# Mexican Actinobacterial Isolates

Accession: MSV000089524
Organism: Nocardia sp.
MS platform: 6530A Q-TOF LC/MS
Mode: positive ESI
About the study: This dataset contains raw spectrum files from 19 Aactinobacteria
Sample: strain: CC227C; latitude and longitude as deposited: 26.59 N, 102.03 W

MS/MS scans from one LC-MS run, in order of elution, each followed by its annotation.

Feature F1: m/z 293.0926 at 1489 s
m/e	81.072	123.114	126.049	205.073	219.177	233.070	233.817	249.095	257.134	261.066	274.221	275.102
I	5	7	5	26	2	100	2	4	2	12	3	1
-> Likely formula C17H12N2O3 ([M+H]+, ion C17H13N2O3+). (p = 0.94).
Chance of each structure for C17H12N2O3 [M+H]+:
  Phaitanthrin e, COC(=O)c1c2ccccc2n2c(=O)c3ccccc3[nH]c12 (0.23)
  methyl 1-(furan-3-yl)-9H-pyrido[3,4-b]indole-3-carboxylate, COC(=O)c1cc2c([nH]c3ccccc32)c(-c2ccoc2)n1 (0.03)
  none of these (0.74)
Assigned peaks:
  233.070 C15H9N2O+ (C2H4O2 lost)
  261.066 C16H9N2O2+ (CH4O lost)

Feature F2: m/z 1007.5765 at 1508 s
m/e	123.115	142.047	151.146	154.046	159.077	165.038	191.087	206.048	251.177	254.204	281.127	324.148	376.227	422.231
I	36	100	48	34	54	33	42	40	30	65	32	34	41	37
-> Not annotated.

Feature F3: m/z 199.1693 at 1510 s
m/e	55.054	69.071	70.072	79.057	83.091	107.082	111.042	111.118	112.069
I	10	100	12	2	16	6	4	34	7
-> Composition C12H23O2+; not identified further. (p = 1.00).
Assigned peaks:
  55.054 C4H7+
  69.071 C5H9+
  111.118 C8H15+ (C4H8O2 lost)

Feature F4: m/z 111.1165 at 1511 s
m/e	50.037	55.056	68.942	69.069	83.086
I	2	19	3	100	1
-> Composition C8H15+; not identified further. (p = 0.93).
Assigned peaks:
  55.056 C4H7+ (C4H8 lost)
  69.069 C5H9+ (C3H6 lost)

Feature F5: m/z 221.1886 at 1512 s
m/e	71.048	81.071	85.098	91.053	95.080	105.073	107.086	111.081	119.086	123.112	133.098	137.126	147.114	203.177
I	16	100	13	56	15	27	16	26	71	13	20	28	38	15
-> Composition C15H25O+; not identified further. (p = 0.95).
Chance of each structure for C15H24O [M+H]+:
  b-Caryophyllene oxide, C=C1CCC2OC2(C)CCC2C1CC2(C)C (0.34)
  none of these (0.66)
Assigned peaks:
  71.048 C4H7O+
  81.071 C6H9+
  91.053 C7H7+
  107.086 C8H11+
  111.081 C7H11O+
  119.086 C9H11+
